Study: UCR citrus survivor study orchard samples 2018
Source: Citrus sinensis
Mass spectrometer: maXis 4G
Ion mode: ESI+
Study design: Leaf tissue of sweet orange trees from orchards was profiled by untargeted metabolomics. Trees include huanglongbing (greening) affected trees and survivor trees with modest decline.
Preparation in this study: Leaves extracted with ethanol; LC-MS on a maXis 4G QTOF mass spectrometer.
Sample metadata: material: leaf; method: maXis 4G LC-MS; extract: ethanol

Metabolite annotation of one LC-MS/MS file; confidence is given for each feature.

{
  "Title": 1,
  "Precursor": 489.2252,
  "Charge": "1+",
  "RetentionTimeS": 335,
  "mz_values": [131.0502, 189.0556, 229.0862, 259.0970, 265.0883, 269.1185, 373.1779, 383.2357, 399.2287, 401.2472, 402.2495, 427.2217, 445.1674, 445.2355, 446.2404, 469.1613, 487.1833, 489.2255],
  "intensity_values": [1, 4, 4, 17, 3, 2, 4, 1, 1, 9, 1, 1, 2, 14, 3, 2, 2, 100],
  "ann": ["", "C11H9O3+", "C14H13O3+", "C15H15O4+", "", "", "C23H26NaO3+", "C26H32NaO+", "C26H32NaO2+", "", "", "", "", "C27H34NaO4+", "", "", "", "C28H34NaO6+ precursor"]
}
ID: C28H34NaO6+; most likely C28H34O6 as [M+Na]+. No structure assigned.

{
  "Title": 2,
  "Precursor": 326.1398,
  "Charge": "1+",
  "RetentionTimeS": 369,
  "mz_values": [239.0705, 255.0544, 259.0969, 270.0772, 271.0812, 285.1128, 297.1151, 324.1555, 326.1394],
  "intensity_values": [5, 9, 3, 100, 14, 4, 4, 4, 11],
  "ann": ["C15H11O3+", "", "", "C15H12NO4+", "", "", "", "", "C19H20NO4+ precursor"]
}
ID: Ion formula C19H20NO4+; adduct and structure open.
Structure candidates for C19H19NO4 [M+H]+, most likely first: Junosine, CC(C)=CCc1c(O)cc2c(c1O)c(=O)c1cccc(O)c1n2C, p=22%; Buxifoliadine C, COc1cc2[nH]c3c(O)cccc3c(=O)c2c(O)c1CC=C(C)C, p=10%; Glycocitrine-I, CC(C)=CCc1c(O)cc(O)c2c(=O)c3cccc(O)c3n(C)c12, p=6%; none of these, p=62%

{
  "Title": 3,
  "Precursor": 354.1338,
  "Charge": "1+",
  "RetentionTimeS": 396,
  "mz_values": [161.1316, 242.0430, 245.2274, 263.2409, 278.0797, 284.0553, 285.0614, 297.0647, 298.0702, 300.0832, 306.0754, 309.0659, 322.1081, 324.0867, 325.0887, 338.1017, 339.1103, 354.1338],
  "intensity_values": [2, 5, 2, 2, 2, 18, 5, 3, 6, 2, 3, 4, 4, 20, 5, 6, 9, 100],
  "ann": ["", "", "", "", "", "C15H10NO5+", "", "", "C16H12NO5+", "", "C18H12NO4+", "", "C19H16NO4+", "C18H14NO5+", "", "C19H16NO5+", "C19H17NO5+•", "C20H20NO5+ precursor"]
}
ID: Ion formula C20H20NO5+; adduct and structure open.

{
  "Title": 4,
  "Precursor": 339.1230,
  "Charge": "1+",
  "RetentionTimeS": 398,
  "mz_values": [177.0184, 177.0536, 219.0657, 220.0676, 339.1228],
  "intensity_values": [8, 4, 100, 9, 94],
  "ann": ["C9H5O4+", "", "C12H11O4+", "", "C20H19O5+ precursor"]
}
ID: C20H19O5+; most likely C20H18O5 as [M+H]+. No structure assigned.
Structure candidates for C20H18O5 [M+H]+, most likely first: CC1(C)C=Cc2c(cc(O)c(C(=O)C=Cc3ccc(O)cc3)c2O)O1, p=8%; CC1(C)C=Cc2c(cc(O)c3c2OC(c2ccc(O)cc2)CC3=O)O1, p=4%; none of these, p=88%

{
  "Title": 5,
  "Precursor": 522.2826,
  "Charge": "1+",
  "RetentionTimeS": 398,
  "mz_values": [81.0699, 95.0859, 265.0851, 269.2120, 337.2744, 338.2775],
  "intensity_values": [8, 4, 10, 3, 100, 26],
  "ann": ["C6H9+", "", "C17H13O3+", "", "C21H37O3+", ""]
}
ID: Ion formula C24H45NO9P+; adduct and structure open. Likely class: Glycerophospholipids.

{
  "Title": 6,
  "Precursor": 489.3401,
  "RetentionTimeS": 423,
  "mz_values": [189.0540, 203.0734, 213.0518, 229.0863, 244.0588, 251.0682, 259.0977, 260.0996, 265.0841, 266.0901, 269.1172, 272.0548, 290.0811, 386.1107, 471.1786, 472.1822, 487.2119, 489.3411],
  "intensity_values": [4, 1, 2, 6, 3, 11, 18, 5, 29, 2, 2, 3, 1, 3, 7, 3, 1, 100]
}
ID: No confident match or formula.

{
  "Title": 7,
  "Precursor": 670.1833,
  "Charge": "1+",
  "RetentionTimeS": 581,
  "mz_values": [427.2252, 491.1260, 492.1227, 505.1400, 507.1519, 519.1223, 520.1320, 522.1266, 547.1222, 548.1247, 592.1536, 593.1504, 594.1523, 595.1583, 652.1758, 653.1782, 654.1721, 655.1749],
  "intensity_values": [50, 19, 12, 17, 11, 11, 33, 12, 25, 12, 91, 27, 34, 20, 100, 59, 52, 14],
  "ann": ["", "", "", "", "", "", "", "", "", "", "C26H23FN9O5S+", "C27H24FN7O6S+•", "", "C27H27N6O8S+", "C28H27FN9O7S+", "C28H28FN9O7S+•", "", ""]
}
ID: Level 4: C28H28FN9O8S | [M+H]+.

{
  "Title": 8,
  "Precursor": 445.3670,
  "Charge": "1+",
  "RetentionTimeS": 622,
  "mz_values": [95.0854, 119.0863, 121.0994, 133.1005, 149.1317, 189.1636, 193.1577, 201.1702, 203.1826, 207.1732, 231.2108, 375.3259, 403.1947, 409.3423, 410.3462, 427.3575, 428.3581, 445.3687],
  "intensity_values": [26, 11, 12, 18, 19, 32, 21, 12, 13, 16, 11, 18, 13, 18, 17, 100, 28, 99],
  "ann": ["C7H11+", "C9H11+", "", "C10H13+", "C11H17+", "C14H21+", "C13H21O+", "", "", "", "C17H27+", "C25H43O2+", "", "", "", "C29H47O2+", "", "C29H49O3+ precursor"]
}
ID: Ion formula C29H49O3+; adduct and structure open.

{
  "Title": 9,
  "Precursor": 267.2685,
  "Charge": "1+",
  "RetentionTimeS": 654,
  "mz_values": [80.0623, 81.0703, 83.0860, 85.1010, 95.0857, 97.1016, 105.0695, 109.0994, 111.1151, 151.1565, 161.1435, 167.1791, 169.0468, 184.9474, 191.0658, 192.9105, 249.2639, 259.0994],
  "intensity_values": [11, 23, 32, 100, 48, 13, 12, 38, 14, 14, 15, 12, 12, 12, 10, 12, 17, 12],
  "ann": ["", "C6H9+", "C6H11+", "C6H13+", "C7H11+", "C7H13+", "", "", "", "", "", "C12H23+", "", "", "", "", "", ""]
}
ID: Ion formula C18H35O+; adduct and structure open.
